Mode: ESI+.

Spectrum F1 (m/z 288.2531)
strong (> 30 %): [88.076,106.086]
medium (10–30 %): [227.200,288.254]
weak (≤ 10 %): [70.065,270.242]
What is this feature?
C16H33NO3, seen as [M+H]+. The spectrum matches Lauryl diethanolamide, CCCCCCCCCCCC(=O)N(CCO)CCO (MSI level 2). Chain, branch and double-bond positions are not determined. Eluted at 1565 s. Collision energy 30.
Annotated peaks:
m/z 70.065 C4H8N+
m/z 88.076 C4H10NO+
m/z 106.086 C4H12NO2+
m/z 227.200 C14H27O2+
m/z 270.242 C16H32NO2+
m/z 288.254 C16H34NO3+ precursor

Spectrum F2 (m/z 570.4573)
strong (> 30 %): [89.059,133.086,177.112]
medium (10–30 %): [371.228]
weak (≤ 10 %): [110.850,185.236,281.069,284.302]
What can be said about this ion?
Ion C29H64NO9+, likely [M+NH4]+ of C29H60O9; structure open. Class: Organooxygen compounds. Eluted at 1565 s. Collision energy 30.
Ranked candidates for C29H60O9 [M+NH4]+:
26% CCCCCCCCCCCC(C)OCCOCCOCCOCCOCCOCCOCCOCCO
14% CCCCCCCCCCCCCOCCOCCOCCOCCOCCOCCOCCOCCO
4% CCCCCCCCCCC(CC)OCCOCCOCCOCCOCCOCCOCCOCCO (in silico)
3% CCCCCCC(CCCCCC)OCCOCCOCCOCCOCCOCCOCCOCCO (in silico)
53% something else
Annotated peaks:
m/z 89.059 C4H9O2+
m/z 133.086 C6H13O3+
m/z 177.112 C8H17O4+

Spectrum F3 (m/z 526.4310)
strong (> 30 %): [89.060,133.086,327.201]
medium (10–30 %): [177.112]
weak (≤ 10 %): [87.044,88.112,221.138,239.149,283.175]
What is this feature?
Ion C27H60NO8+, likely [M+NH4]+ of C27H56O8; structure open. Class: Organooxygen compounds. Eluted at 1566 s. Collision energy 30.
Ranked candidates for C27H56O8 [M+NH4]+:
19% CCCCCCCCCCCCCOCCOCCOCCOCCOCCOCCOCCO
10% CCCCCCCCCCCC(C)OCCOCCOCCOCCOCCOCCOCCO (in silico)
71% something else
Annotated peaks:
m/z 239.149 C10H23O6+
m/z 283.175 C12H27O7+
m/z 327.201 C14H31O8+

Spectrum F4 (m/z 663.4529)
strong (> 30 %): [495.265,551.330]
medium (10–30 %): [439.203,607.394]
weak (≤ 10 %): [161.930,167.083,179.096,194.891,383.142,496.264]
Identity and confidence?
[M+H]+, C42H63O4P, CC(C)(C)c1ccc(OP(=O)(Oc2ccc(C(C)(C)C)cc2C(C)(C)C)Oc2ccc(C(C)(C)C)cc2C(C)(C)C)c(C(C)(C)C)c1, Tris(2,4-di-tert-butylphenyl)phosphate [level 2]. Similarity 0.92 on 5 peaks. Eluted at 1566 s. Collision energy 30.
Annotated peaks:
m/z 439.203 C26H32O4P+
m/z 495.265 C30H40O4P+

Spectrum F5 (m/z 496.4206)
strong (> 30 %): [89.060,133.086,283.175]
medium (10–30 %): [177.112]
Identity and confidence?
Ion C26H58NO7+, likely [M+NH4]+ of C26H54O7; structure open. Eluted at 1568 s. Collision energy 30.
Ranked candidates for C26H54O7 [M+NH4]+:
30% 3,6,9,12,15,18-Hexaoxadotriacontan-1-ol, CCCCCCCCCCCCCCOCCOCCOCCOCCOCCOCCO
7% CCCCCCCCCCCCC(C)OCCOCCOCCOCCOCCOCCO (in silico)
63% something else
Annotated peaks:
m/z 283.175 C12H27O7+

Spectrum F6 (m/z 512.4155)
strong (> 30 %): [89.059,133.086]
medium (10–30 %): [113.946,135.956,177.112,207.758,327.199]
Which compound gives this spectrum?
Ion C26H58NO8+, likely [M+NH4]+ of C26H54O8; structure open. Eluted at 1568 s. Collision energy 30.
Ranked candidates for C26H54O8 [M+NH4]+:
30% Dodecylheptaglycol, CCCCCCCCCCCCOCCOCCOCCOCCOCCOCCOCCO
5% CCCCCCCCCCC(C)OCCOCCOCCOCCOCCOCCOCCO (in silico)
65% something else
Annotated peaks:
m/z 89.059 C4H9O2+
m/z 133.086 C6H13O3+
m/z 177.112 C8H17O4+

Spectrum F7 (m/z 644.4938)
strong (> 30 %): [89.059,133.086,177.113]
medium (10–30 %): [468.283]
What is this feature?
Ion C32H70NO11+, likely [M+NH4]+ of C32H66O11; structure open. Eluted at 1570 s. Collision energy 30.
Ranked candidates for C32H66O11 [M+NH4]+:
45% CCCCCCCCCCCCOCCOCCOCCOCCOCCOCCOCCOCCOCCOCCO
3% CCCCCCCCCCCCC(O)COCCOCCOCCOCCOCCOCCOCCOCCOCCO
52% something else
Annotated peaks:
m/z 89.059 C4H9O2+
m/z 133.086 C6H13O3+
m/z 177.113 C8H17O4+

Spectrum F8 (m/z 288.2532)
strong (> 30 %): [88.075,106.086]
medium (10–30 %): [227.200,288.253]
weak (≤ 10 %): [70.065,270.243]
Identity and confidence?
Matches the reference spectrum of Lauryl diethanolamide. Formula C16H33NO3, ion [M+H]+, structure CCCCCCCCCCCC(=O)N(CCO)CCO. Chain, branch and double-bond positions are not determined. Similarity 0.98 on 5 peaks. Eluted at 1570 s. Collision energy 30.
Annotated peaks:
m/z 70.065 C4H8N+
m/z 88.075 C4H10NO+
m/z 106.086 C4H12NO2+
m/z 227.200 C14H27O2+
m/z 270.243 C16H32NO2+
m/z 288.253 C16H34NO3+ precursor

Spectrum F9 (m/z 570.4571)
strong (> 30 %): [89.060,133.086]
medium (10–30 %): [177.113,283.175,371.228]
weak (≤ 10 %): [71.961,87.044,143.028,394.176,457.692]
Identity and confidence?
Ion C29H64NO9+, likely [M+NH4]+ of C29H60O9; structure open. Eluted at 1571 s. Collision energy 30.
Ranked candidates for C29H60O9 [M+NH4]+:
26% CCCCCCCCCCCC(C)OCCOCCOCCOCCOCCOCCOCCOCCO
14% CCCCCCCCCCCCCOCCOCCOCCOCCOCCOCCOCCOCCO
4% CCCCCCCCCCC(CC)OCCOCCOCCOCCOCCOCCOCCOCCO (in silico)
3% CCCCCCC(CCCCCC)OCCOCCOCCOCCOCCOCCOCCOCCO (in silico)
53% something else
Annotated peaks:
m/z 87.044 C4H7O2+
m/z 89.060 C4H9O2+
m/z 133.086 C6H13O3+
m/z 177.113 C8H17O4+
m/z 283.175 C12H27O7+

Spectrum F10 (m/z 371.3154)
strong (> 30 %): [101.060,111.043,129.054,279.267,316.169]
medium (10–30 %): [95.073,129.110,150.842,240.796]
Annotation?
Ion formula C22H43O4+; adduct and structure open. Eluted at 1571 s. Collision energy 30.
Annotated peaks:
m/z 101.060 C5H9O2+
m/z 111.043 C6H7O2+
m/z 129.054 C6H9O3+
m/z 279.267 C19H35O+

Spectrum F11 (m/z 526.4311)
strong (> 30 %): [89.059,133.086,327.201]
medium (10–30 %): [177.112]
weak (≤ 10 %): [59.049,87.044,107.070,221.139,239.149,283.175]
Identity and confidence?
Ion C27H60NO8+, likely [M+NH4]+ of C27H56O8; structure open. Eluted at 1572 s. Collision energy 30.
Ranked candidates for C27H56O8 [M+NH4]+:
19% CCCCCCCCCCCCCOCCOCCOCCOCCOCCOCCOCCO
10% CCCCCCCCCCCC(C)OCCOCCOCCOCCOCCOCCOCCO (in silico)
71% something else
Annotated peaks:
m/z 239.149 C10H23O6+
m/z 283.175 C12H27O7+
m/z 327.201 C14H31O8+

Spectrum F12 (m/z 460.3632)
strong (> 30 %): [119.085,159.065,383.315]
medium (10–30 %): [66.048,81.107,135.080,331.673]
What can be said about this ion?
Ion formula C25H50NO6+; adduct and structure open. Eluted at 1573 s. Collision energy 30.
Annotated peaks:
m/z 119.085 C9H11+
m/z 135.080 C9H11O+
m/z 159.065 C7H11O4+
m/z 383.315 C23H43O4+

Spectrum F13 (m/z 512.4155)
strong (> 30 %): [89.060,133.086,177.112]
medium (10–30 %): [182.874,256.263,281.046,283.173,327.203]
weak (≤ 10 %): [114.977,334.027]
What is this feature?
Ion C26H58NO8+, likely [M+NH4]+ of C26H54O8; structure open. Eluted at 1574 s. Collision energy 30.
Ranked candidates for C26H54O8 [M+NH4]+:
30% Dodecylheptaglycol, CCCCCCCCCCCCOCCOCCOCCOCCOCCOCCOCCO
5% CCCCCCCCCCC(C)OCCOCCOCCOCCOCCOCCOCCO (in silico)
65% something else
Annotated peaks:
m/z 89.060 C4H9O2+
m/z 133.086 C6H13O3+
m/z 177.112 C8H17O4+
m/z 256.263 C16H34NO+

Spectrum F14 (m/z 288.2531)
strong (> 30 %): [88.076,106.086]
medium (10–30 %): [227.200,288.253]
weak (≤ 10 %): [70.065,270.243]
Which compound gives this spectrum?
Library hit: Lauryl diethanolamide; C16H33NO3; [M+H]+; CCCCCCCCCCCC(=O)N(CCO)CCO. Chain isomers are possible. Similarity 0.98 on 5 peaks. Eluted at 1575 s. Collision energy 30.
Annotated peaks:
m/z 70.065 C4H8N+
m/z 88.076 C4H10NO+
m/z 106.086 C4H12NO2+
m/z 227.200 C14H27O2+
m/z 270.243 C16H32NO2+
m/z 288.253 C16H34NO3+ precursor

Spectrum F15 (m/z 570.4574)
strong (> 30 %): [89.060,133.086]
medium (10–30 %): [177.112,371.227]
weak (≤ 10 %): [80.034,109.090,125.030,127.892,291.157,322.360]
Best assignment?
Ion C29H64NO9+, likely [M+NH4]+ of C29H60O9; structure open. Eluted at 1576 s. Collision energy 30.
Ranked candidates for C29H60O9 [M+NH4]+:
26% CCCCCCCCCCCC(C)OCCOCCOCCOCCOCCOCCOCCOCCO
14% CCCCCCCCCCCCCOCCOCCOCCOCCOCCOCCOCCOCCO
4% CCCCCCCCCCC(CC)OCCOCCOCCOCCOCCOCCOCCOCCO (in silico)
3% CCCCCCC(CCCCCC)OCCOCCOCCOCCOCCOCCOCCOCCO (in silico)
53% something else
Annotated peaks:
m/z 89.060 C4H9O2+
m/z 133.086 C6H13O3+
m/z 177.112 C8H17O4+
m/z 371.227 C16H35O9+

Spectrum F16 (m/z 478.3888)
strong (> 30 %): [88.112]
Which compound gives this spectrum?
Ion formula C29H52NO4+; adduct and structure open. Class: Steroids and steroid derivatives. Eluted at 1577 s. Collision energy 30.
Annotated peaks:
m/z 88.112 C5H14N+

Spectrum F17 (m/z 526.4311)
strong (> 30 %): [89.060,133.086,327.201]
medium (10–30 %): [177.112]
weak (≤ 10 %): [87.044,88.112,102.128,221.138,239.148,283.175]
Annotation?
Ion C27H60NO8+, likely [M+NH4]+ of C27H56O8; structure open. Eluted at 1577 s. Collision energy 30.
Ranked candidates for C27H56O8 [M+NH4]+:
19% CCCCCCCCCCCCCOCCOCCOCCOCCOCCOCCOCCO
10% CCCCCCCCCCCC(C)OCCOCCOCCOCCOCCOCCOCCO (in silico)
71% something else
Annotated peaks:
m/z 239.148 C10H23O6+
m/z 283.175 C12H27O7+
m/z 327.201 C14H31O8+

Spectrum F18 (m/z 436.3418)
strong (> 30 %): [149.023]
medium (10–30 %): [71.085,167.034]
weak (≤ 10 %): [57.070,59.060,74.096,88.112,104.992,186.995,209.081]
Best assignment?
Ion C26H46NO4+, likely [M+NH4]+ of C26H42O4; structure open. Eluted at 1578 s. Collision energy 30.
Ranked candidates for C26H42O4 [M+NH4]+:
11% Dinonyl phthalate, CCCCCCCCCOC(=O)c1ccccc1C(=O)OCCCCCCCCC
5% Octyl decyl phthalate, CCCCCCCCCCOC(=O)c1ccccc1C(=O)OCCCCCCCC
4% 1-O-heptyl 2-O-undecyl benzene-1,2-dicarboxylate, CCCCCCCCCCCOC(=O)c1ccccc1C(=O)OCCCCCCC
3% bis(2-ethylheptyl) benzene-1,2-dicarboxylate, CCCCCC(CC)COC(=O)c1ccccc1C(=O)OCC(CC)CCCCC
77% something else
Annotated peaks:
m/z 57.070 C4H9+
m/z 71.085 C5H11+
m/z 149.023 C8H5O3+
m/z 167.034 C8H7O4+

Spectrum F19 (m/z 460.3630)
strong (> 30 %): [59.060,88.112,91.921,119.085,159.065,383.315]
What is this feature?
Ion formula C25H50NO6+; adduct and structure open. Eluted at 1578 s. Collision energy 30.
Annotated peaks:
m/z 119.085 C9H11+
m/z 159.065 C7H11O4+
m/z 383.315 C23H43O4+

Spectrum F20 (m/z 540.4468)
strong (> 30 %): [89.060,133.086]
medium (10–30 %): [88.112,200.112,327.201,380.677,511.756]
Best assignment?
Ion formula C28H62NO8+; adduct and structure open. Eluted at 1579 s. Collision energy 30.
Annotated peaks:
m/z 327.201 C14H31O8+

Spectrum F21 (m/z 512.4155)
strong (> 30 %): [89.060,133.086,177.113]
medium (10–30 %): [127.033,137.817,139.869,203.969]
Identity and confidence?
Ion C26H58NO8+, likely [M+NH4]+ of C26H54O8; structure open. Eluted at 1579 s. Collision energy 30.
Ranked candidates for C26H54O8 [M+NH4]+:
30% Dodecylheptaglycol, CCCCCCCCCCCCOCCOCCOCCOCCOCCOCCOCCO
5% CCCCCCCCCCC(C)OCCOCCOCCOCCOCCOCCOCCO (in silico)
65% something else
Annotated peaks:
m/z 89.060 C4H9O2+
m/z 133.086 C6H13O3+
m/z 177.113 C8H17O4+

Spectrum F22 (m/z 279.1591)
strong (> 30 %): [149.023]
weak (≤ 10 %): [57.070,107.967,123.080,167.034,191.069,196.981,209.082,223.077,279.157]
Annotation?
Ion C16H23O4+, likely [M+H]+ of C16H22O4; structure open. Eluted at 1580 s. Collision energy 30.
Ranked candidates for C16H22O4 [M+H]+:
4% 2-O-pentan-2-yl 1-O-propyl benzene-1,2-dicarboxylate, CCCOC(=O)c1ccccc1C(=O)OC(C)CCC
4% Dibutyl phthalate, CCCCOC(=O)c1ccccc1C(=O)OCCCC
3% Diisobutyl phthalate, CC(C)COC(=O)c1ccccc1C(=O)OCC(C)C
89% something else
Annotated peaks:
m/z 149.023 C8H5O3+
m/z 279.157 C16H23O4+ precursor

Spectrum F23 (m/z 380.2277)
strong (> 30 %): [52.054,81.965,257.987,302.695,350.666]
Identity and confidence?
No confident match or formula. Eluted at 1590 s. Collision energy 30.

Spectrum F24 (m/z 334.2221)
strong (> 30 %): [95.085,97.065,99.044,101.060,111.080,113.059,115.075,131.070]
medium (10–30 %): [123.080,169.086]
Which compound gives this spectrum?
Ion formula C16H32NO6+; adduct and structure open. Eluted at 1596 s. Collision energy 30.
Annotated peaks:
m/z 95.085 C7H11+
m/z 97.065 C6H9O+
m/z 99.044 C5H7O2+
m/z 101.060 C5H9O2+
m/z 111.080 C7H11O+
m/z 113.059 C6H9O2+
m/z 115.075 C6H11O2+
m/z 123.080 C8H11O+
m/z 131.070 C6H11O3+
m/z 169.086 C9H13O3+

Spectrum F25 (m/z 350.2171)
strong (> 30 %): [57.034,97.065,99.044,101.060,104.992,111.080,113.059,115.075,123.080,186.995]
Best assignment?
Ion formula C16H32NO7+; adduct and structure open. Eluted at 1599 s. Collision energy 30.
Annotated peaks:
m/z 57.034 C3H5O+
m/z 97.065 C6H9O+
m/z 99.044 C5H7O2+
m/z 101.060 C5H9O2+
m/z 111.080 C7H11O+
m/z 113.059 C6H9O2+
m/z 115.075 C6H11O2+
m/z 123.080 C8H11O+

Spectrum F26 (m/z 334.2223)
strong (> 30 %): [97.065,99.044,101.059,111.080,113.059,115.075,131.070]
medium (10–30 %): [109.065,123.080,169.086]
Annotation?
Ion formula C16H32NO6+; adduct and structure open. Eluted at 1602 s. Collision energy 30.
Annotated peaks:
m/z 97.065 C6H9O+
m/z 99.044 C5H7O2+
m/z 101.059 C5H9O2+
m/z 109.065 C7H9O+
m/z 111.080 C7H11O+
m/z 113.059 C6H9O2+
m/z 115.075 C6H11O2+
m/z 123.080 C8H11O+
m/z 131.070 C6H11O3+
m/z 169.086 C9H13O3+

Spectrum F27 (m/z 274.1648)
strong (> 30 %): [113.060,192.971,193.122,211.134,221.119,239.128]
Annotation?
Ion C13H24NO5+, likely [M+NH4]+ of C13H20O5; structure open. Eluted at 1604 s. Collision energy 30.
Annotated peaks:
m/z 113.060 C6H9O2+
m/z 193.122 C12H17O2+
m/z 239.128 C13H19O4+

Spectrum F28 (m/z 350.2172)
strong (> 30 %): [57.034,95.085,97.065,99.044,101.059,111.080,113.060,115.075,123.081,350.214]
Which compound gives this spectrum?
Ion formula C16H32NO7+; adduct and structure open. Eluted at 1605 s. Collision energy 30.
Annotated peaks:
m/z 57.034 C3H5O+
m/z 95.085 C7H11+
m/z 97.065 C6H9O+
m/z 99.044 C5H7O2+
m/z 101.059 C5H9O2+
m/z 111.080 C7H11O+
m/z 113.060 C6H9O2+
m/z 115.075 C6H11O2+
m/z 123.081 C8H11O+
m/z 350.214 C16H32NO7+ precursor

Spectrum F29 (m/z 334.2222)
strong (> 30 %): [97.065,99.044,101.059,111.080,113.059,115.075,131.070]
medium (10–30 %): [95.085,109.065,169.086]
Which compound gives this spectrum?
Ion formula C16H32NO6+; adduct and structure open. Eluted at 1608 s. Collision energy 30.
Annotated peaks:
m/z 95.085 C7H11+
m/z 97.065 C6H9O+
m/z 99.044 C5H7O2+
m/z 101.059 C5H9O2+
m/z 109.065 C7H9O+
m/z 111.080 C7H11O+
m/z 113.059 C6H9O2+
m/z 115.075 C6H11O2+
m/z 131.070 C6H11O3+
m/z 169.086 C9H13O3+

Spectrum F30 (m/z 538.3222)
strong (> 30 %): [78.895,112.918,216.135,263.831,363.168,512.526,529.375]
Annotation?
No confident match or formula. Eluted at 1611 s. Collision energy 30.

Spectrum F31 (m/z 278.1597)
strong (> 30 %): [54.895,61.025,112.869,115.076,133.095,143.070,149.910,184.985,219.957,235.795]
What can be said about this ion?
No confident match or formula. Eluted at 1611 s. Collision energy 30.

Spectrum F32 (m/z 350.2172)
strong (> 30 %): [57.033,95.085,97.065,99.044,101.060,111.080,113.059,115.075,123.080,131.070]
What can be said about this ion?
Ion formula C16H32NO7+; adduct and structure open. Eluted at 1612 s. Collision energy 30.
Annotated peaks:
m/z 57.033 C3H5O+
m/z 95.085 C7H11+
m/z 97.065 C6H9O+
m/z 99.044 C5H7O2+
m/z 101.060 C5H9O2+
m/z 111.080 C7H11O+
m/z 113.059 C6H9O2+
m/z 115.075 C6H11O2+
m/z 123.080 C8H11O+
m/z 131.070 C6H11O3+

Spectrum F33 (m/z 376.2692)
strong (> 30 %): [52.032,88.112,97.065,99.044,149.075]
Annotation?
Ion formula C19H38NO6+; adduct and structure open. Eluted at 1612 s. Collision energy 30.
Annotated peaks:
m/z 88.112 C5H14N+
m/z 97.065 C6H9O+
m/z 99.044 C5H7O2+

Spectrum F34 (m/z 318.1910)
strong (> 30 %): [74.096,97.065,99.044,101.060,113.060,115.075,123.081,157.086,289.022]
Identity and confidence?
Ion formula C15H28NO6+; adduct and structure open. Eluted at 1613 s. Collision energy 30.
Annotated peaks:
m/z 97.065 C6H9O+
m/z 99.044 C5H7O2+
m/z 101.060 C5H9O2+
m/z 113.060 C6H9O2+
m/z 115.075 C6H11O2+
m/z 123.081 C8H11O+
m/z 157.086 C8H13O3+

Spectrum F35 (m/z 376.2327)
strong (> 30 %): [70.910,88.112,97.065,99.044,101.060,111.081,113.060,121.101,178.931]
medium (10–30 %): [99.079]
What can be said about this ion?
Best ion formula, uncertain: C18H34NO7+. Eluted at 1615 s. Collision energy 30.
Annotated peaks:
m/z 88.112 C5H14N+
m/z 97.065 C6H9O+
m/z 99.044 C5H7O2+
m/z 99.079 C6H11O+
m/z 101.060 C5H9O2+
m/z 111.081 C7H11O+
m/z 113.060 C6H9O2+
m/z 121.101 C9H13+

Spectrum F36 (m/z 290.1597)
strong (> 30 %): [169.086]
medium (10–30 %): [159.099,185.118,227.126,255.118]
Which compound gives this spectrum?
Ion formula C13H24NO6+; adduct and structure open. Eluted at 1615 s. Collision energy 30.
Annotated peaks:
m/z 169.086 C9H13O3+
m/z 185.118 C10H17O3+

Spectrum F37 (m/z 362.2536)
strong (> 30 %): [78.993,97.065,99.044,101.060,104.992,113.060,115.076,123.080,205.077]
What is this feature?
Ion formula C18H36NO6+; adduct and structure open. Eluted at 1615 s. Collision energy 30.
Annotated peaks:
m/z 97.065 C6H9O+
m/z 99.044 C5H7O2+
m/z 101.060 C5H9O2+
m/z 113.060 C6H9O2+
m/z 115.076 C6H11O2+
m/z 123.080 C8H11O+

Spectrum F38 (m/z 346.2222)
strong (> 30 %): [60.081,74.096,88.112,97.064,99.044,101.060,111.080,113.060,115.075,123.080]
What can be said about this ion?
Best ion formula, uncertain: C17H32NO6+. This ion alone may not settle the call. Eluted at 1616 s. Collision energy 30.
Annotated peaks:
m/z 60.081 C3H10N+
m/z 74.096 C4H12N+
m/z 88.112 C5H14N+
m/z 97.064 C6H9O+
m/z 99.044 C5H7O2+
m/z 101.060 C5H9O2+
m/z 111.080 C7H11O+
m/z 113.060 C6H9O2+
m/z 115.075 C6H11O2+
m/z 123.080 C8H11O+

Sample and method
Organism or sample type: Caenorhabditis elegans
Instrument: Thermo Orbitrap ID-X Tribrid
Method: positive mode lipidomics, C18
Medium: NGM plates with OP50, 51 mM NaCl
Time: day 1 adult
Genotype: wild type
Material: whole worms (day 1 adults)
Run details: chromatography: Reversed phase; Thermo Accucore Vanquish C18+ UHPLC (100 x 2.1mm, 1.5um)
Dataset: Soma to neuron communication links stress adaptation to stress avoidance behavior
